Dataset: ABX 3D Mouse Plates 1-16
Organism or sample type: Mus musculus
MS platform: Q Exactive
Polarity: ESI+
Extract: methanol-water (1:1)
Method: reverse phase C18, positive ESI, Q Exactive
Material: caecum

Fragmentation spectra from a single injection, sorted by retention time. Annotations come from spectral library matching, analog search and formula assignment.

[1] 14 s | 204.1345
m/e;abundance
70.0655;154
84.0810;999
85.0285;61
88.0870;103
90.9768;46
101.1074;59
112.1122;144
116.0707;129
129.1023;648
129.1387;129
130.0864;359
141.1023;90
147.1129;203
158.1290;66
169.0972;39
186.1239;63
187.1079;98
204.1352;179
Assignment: Ion formula C8H18N3O3+; adduct and structure open. Likely class: Carboxylic acids and derivatives. Estimated probability 1.00.

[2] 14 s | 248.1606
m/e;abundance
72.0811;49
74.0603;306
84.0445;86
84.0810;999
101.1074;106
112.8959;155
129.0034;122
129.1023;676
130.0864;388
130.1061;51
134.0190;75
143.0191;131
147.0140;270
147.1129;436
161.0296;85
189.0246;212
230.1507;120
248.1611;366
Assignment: Fragment formulas: 147.1129 C6H15N2O2+, 130.0864 C6H12NO2+, 84.0810 C5H10N+, 74.0603 C3H8NO+. Likely formula C10H21N3O4 ([M+H]+, ion C10H22N3O4+). Estimated probability 0.98.
Possible structures for C10H21N3O4 [M+H]+ (probability): 0.39 Thr-Lys, CC(O)C(N)C(=O)NC(CCCCN)C(=O)O; 0.07 Lysyl threonine, CC(O)C(NC(=O)C(N)CCCCN)C(=O)O; 0.54 other

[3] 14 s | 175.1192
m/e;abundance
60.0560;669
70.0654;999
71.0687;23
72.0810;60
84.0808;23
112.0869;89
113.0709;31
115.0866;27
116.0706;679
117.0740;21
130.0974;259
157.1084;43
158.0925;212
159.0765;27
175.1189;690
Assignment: Putatively Arginine (C6H14N4O2, [M+H]+): N=C(N)NCCCC(N)C(=O)O Regioisomers cannot be ruled out by MS2.

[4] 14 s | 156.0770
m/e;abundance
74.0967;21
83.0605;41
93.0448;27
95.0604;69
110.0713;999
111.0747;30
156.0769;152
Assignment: [M+H]+, C6H9N3O2, NC(Cc1c[nH]cn1)C(=O)O, histidine [level 2] A positional isomer or stereoisomer could give the same spectrum.

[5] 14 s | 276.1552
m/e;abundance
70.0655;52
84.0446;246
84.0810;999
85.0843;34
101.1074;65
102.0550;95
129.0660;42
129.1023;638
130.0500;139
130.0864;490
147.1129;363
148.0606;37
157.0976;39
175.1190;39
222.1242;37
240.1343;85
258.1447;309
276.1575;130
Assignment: Main product ions: 258.1447 C11H20N3O4+, 147.1129 C6H15N2O2+, 130.0864 C6H12NO2+, 84.0810 C5H10N+. Likely formula C11H21N3O5 ([M+H]+, ion C11H22N3O5+). Likely class: Carboxylic acids and derivatives. Estimated probability 0.99.
Possible structures for C11H21N3O5 [M+H]+ (probability): 0.44 H-Glu-Lys-OH, NCCCCC(NC(=O)C(N)CCC(=O)O)C(=O)O; 0.20 gamma-Glutamyllysine, NCCCCC(NC(=O)CCC(N)C(=O)O)C(=O)O; 0.11 lysylglutamic acid, NCCCCC(N)C(=O)NC(CCC(=O)O)C(=O)O; 0.25 other

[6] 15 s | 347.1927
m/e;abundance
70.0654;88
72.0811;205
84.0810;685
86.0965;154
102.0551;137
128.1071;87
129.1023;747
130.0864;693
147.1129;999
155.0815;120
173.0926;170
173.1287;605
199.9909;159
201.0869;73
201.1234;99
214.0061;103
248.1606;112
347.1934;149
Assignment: Peaks explained: 147.1129 C6H15N2O2+, 130.0864 C6H12NO2+. Likely formula C14H26N4O6 ([M+H]+, ion C14H27N4O6+). Estimated probability 0.88.

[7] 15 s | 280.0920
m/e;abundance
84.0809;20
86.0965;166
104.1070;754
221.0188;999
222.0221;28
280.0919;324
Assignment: [M+Na]+ of C8H20NO6P: Glycero-3-phosphocholine, C[N+](C)(C)CCOP(=O)([O-])OCC(O)CO. Likely class: Glycerophospholipids. Estimated probability 0.98.
Possible structures for C8H20NO6P [M+Na]+ (probability): 0.98 Glycero-3-phosphocholine, C[N+](C)(C)CCOP(=O)([O-])OCC(O)CO; 0.02 other

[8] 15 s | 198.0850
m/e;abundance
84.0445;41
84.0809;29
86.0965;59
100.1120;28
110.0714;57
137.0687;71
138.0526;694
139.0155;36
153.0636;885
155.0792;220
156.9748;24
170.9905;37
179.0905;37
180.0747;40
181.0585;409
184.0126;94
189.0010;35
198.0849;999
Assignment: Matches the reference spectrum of Citrulline. Formula C6H13N3O3, ion [M+Na]+, structure NC(=O)NCCCC(N)C(=O)O. No standard was run, so an isomer is possible.

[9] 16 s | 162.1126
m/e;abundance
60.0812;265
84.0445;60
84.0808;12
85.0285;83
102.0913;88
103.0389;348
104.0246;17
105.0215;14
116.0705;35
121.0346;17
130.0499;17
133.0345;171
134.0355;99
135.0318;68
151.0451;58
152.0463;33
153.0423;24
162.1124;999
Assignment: Assigned ions: 103.0389 C4H7O3+, 102.0913 C5H12NO+, 60.0812 C3H10N+. Ion formula C7H16NO3+; adduct and structure open. Likely class: Organonitrogen compounds. Estimated probability 1.00.

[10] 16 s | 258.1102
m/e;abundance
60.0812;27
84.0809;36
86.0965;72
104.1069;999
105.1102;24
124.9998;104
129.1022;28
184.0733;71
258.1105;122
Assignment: Losses: C3H6O2 (methyl acetate or propionic acid) to 184.0733. Diagnostic: 184.0733 phosphocholine head group, 104.1069 choline, 60.0812 protonated trimethylamine. [M]+, C8H21NO6P, C[N+](C)(C)CCOP(=O)(O)OCC(O)CO, Glycero-3-phosphocholine [level 2] No standard was run, so an isomer is possible. (Lipids and lipid-like molecules / Glycerophospholipids)

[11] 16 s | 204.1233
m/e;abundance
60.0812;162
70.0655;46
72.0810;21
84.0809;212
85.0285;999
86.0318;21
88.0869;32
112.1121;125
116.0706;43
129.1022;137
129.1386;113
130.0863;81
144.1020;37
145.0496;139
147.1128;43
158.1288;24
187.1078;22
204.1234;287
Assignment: Ion formula C9H18NO4+; adduct and structure open. Estimated probability 1.00.
Possible structures for C9H18NO4 [M+H]+ (probability): 0.30 Acetylcarnitine, CC(=O)OC(CC(=O)O)C[N+](C)(C)C; 0.70 other

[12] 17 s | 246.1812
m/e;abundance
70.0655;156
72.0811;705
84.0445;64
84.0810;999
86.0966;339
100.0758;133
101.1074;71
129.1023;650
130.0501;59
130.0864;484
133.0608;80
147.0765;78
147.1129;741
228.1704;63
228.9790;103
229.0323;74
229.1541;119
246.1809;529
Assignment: Likely formula C11H23N3O3 ([M+H]+, ion C11H24N3O3+). Likely class: Carboxylic acids and derivatives. Estimated probability 0.94.
Possible structures for C11H23N3O3 [M+H]+ (probability): 0.39 Valyllysine, CC(C)C(N)C(=O)NC(CCCCN)C(=O)O; 0.05 Lysylvaline, CC(C)C(NC(=O)C(N)CCCCN)C(=O)O; 0.56 other

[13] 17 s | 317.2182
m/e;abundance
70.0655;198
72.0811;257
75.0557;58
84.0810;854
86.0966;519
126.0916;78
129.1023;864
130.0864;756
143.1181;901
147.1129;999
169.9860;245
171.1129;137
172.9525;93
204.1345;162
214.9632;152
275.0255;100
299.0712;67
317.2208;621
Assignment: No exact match. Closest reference: isoleucylisoleucyllysine, CCC(C)C(N)C(=O)NC(C(=O)NC(CCCCN)C(=O)O)C(C)CC ([M+H]+ 373.2809), shifted by -56.0626 (-C4H8). That gives C14H28N4O4 ([M+H]+). The formula is firmer than the structure.

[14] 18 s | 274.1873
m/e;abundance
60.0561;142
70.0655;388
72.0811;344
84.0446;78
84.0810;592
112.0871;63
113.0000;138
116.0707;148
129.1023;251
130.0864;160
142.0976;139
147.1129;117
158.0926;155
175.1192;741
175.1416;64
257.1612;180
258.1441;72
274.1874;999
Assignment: Likely formula C11H23N5O3 ([M+H]+, ion C11H24N5O3+). Likely class: Carboxylic acids and derivatives. Estimated probability 0.95.
Possible structures for C11H23N5O3 [M+H]+ (probability): 0.06 Arg-Val, CC(C)C(NC(=O)C(N)CCCNC(=N)N)C(=O)O; 0.04 Valylarginine, CC(C)C(N)C(=O)NC(CCCNC(=N)N)C(=O)O; 0.90 other

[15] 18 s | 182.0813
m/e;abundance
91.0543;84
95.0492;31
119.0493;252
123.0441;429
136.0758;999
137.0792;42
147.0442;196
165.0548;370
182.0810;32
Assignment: The precursor loses H3N (ammonia) to 165.0548, CH2O2 (formic acid (or H2O + CO)) to 136.0758. Marker ions: 136.0758 tyrosine immonium, 91.0543 benzyl/tropylium. Tyrosine, C9H11NO3, [M+H]+, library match (level 2). SMILES NC(Cc1ccc(O)cc1)C(=O)O. Compound class: Organic acids and derivatives > Carboxylic acids and derivatives.

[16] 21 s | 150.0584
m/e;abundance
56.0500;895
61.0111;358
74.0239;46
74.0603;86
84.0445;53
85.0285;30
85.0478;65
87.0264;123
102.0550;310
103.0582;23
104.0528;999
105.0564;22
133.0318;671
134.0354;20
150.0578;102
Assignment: Losses: H3N (ammonia) to 133.0318, CH2O2 (formic acid (or H2O + CO)) to 104.0528, CH4S (methanethiol) to 102.0550. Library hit: Methionine; C5H11NO2S; [M+H]+; CSCCC(N)C(=O)O. Compound class: Carboxylic acids and derivatives.

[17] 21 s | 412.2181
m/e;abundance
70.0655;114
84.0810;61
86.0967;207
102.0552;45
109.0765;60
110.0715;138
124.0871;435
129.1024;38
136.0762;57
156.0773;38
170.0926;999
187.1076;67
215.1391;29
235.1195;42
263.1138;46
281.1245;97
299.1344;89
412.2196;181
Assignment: Likely formula C18H29N5O6 ([M+H]+, ion C18H30N5O6+). Likely class: Polypeptides. Estimated probability 0.98.
Possible structures for C18H29N5O6 [M+H]+ (probability): 0.08 CCC(C)C(N)C(=O)NC(CCC(=O)O)C(=O)NC(Cc1cn(C)cn1)C(=O)O (in silico); 0.06 CC(C)CC(N)C(=O)NC(CCC(=O)O)C(=O)NC(Cc1cn(C)cn1)C(=O)O (in silico); 0.86 other

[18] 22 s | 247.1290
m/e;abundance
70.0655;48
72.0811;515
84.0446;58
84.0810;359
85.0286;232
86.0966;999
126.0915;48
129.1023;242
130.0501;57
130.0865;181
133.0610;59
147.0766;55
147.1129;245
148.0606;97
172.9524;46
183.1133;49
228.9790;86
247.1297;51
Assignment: Likely formula C10H18N2O5 ([M+H]+, ion C10H19N2O5+). Likely class: Carboxylic acids and derivatives. Estimated probability 0.95.
Possible structures for C10H18N2O5 [M+H]+ (probability): 0.30 Val-Glu, CC(C)C(N)C(=O)NC(CCC(=O)O)C(=O)O; 0.04 gamma-glutamylvaline, CC(C)C(NC(=O)CCC(N)C(=O)O)C(=O)O; 0.66 other

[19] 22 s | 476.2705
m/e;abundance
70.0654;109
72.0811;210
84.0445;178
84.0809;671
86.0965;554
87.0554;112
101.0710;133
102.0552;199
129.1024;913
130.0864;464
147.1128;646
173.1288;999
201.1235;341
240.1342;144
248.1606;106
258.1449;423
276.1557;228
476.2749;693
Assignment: Likely formula C20H37N5O8 ([M+H]+, ion C20H38N5O8+). Likely class: Polypeptides. Estimated probability 0.94.
Possible structures for C20H37N5O8 [M+H]+ (probability): 0.06 CC(C)CC(NC(=O)C(N)CO)C(=O)NC(CCC(=O)O)C(=O)NC(CCCCN)C(=O)O (in silico); 0.04 CCC(C)C(NC(=O)C(N)CO)C(=O)NC(CCC(=O)O)C(=O)NC(CCCCN)C(=O)O (in silico); 0.03 CC(C)CC(N)C(=O)NC(CO)C(=O)NC(CCC(=O)O)C(=O)NC(CCCCN)C(=O)O (in silico); 0.87 other

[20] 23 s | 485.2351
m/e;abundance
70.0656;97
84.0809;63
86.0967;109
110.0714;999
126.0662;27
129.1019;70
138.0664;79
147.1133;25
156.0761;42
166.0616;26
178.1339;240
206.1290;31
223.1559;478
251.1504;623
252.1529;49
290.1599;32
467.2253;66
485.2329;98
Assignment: Likely formula C20H32N6O8 ([M+H]+, ion C20H33N6O8+). Likely class: Polypeptides. Estimated probability 0.99.
Possible structures for C20H32N6O8 [M+H]+ (probability): 0.09 CC(C)CC(NC(=O)C(N)Cc1cnc[nH]1)C(=O)NC(C(=O)NC(CC(=O)O)C(=O)O)C(C)O (in silico); 0.04 CCC(C)C(NC(=O)C(N)Cc1cnc[nH]1)C(=O)NC(C(=O)NC(CC(=O)O)C(=O)O)C(C)O (in silico); 0.87 other

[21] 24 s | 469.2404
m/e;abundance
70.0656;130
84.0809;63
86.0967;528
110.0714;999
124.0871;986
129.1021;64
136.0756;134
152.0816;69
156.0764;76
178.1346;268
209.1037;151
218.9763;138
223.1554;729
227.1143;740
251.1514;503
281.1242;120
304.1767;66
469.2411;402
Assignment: Likely formula C20H32N6O7 ([M+H]+, ion C20H33N6O7+). Likely class: Polypeptides. Estimated probability 0.96.
Possible structures for C20H32N6O7 [M+H]+ (probability): 0.21 CCC(C)C(N)C(=O)NC(CCC(=O)O)C(=O)NC(Cc1cn(C)cn1)C(=O)NCC(=O)O (in silico); 0.79 other

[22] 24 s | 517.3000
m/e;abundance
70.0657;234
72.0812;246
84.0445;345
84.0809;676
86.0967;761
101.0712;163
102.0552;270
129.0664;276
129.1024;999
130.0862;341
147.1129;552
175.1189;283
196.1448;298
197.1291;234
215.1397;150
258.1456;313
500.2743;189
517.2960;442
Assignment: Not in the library, but it fragments like glutaminylleucyllysine (CC(C)CC(NC(=O)C(N)CCC(N)=O)C(=O)NC(CCCCN)C(=O)O) offset by +129.0426 = +C5H7NO3. Likely C22H40N6O8, observed as [M+H]+. Most simply a glutamyl residue added, position undetermined. The scaffold is a hypothesis.

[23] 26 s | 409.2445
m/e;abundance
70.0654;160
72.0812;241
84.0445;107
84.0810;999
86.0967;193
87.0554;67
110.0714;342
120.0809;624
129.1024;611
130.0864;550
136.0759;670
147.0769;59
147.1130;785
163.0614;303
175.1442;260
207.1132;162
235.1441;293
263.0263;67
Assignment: Main product ions: 147.1130 C6H15N2O2+, 136.0759 C8H10NO+, 120.0809 C8H10N+, 84.0810 C5H10N+. Likely formula C20H32N4O5 ([M+H]+, ion C20H33N4O5+). Likely class: Polypeptides. Estimated probability 0.92.

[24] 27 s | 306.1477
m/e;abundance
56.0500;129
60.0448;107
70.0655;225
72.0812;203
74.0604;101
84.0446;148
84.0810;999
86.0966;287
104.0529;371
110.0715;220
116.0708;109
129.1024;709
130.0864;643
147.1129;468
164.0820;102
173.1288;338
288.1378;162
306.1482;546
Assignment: Main product ions: 147.1129 C6H15N2O2+, 130.0864 C6H12NO2+, 104.0529 C4H10NS+, 84.0810 C5H10N+. Likely formula C12H23N3O4S ([M+H]+, ion C12H24N3O4S+). Likely class: Carboxylic acids and derivatives. Estimated probability 0.97.
Possible structures for C12H23N3O4S [M+H]+ (probability): 0.20 CSCCC(NC=O)C(=O)NC(CCCCN)C(=O)O (in silico); 0.80 other

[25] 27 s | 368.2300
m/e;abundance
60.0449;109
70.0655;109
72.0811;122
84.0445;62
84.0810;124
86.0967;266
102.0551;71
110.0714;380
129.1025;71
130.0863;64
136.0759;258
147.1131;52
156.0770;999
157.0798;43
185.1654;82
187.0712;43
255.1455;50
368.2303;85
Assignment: Likely formula C17H29N5O4 ([M+H]+, ion C17H30N5O4+). Estimated probability 0.97.

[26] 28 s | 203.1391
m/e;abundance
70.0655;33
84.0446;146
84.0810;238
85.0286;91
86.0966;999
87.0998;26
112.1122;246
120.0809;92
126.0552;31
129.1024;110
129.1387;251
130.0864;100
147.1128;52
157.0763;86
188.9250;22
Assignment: Ion formula C9H19N2O3+; adduct and structure open. Likely class: Carboxylic acids and derivatives. Estimated probability 1.00.

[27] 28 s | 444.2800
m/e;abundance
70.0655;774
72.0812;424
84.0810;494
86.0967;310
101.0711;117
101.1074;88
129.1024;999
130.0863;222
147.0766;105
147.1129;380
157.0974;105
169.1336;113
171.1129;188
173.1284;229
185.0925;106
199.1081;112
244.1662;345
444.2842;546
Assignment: Likely formula C20H37N5O6 ([M+H]+, ion C20H38N5O6+). Estimated probability 0.94.

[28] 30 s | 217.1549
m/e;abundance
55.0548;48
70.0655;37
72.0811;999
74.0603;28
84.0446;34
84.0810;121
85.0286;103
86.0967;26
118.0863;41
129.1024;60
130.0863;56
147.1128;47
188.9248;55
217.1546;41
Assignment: Likely formula C10H20N2O3 ([M+H]+, ion C10H21N2O3+). Estimated probability 1.00.
Possible structures for C10H20N2O3 [M+H]+ (probability): 0.18 Valylvaline, CC(C)C(N)C(=O)NC(C(=O)O)C(C)C; 0.04 2-(2-aminopentanoylamino)-3-methylbutanoic acid, CCCC(N)C(=O)NC(C(=O)O)C(C)C; 0.78 other

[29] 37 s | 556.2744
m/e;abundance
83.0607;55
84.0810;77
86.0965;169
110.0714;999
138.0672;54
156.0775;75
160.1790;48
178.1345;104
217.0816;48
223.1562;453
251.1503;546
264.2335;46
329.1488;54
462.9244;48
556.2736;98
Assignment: Likely formula C23H37N7O9 ([M+H]+, ion C23H38N7O9+). Estimated probability 0.97.
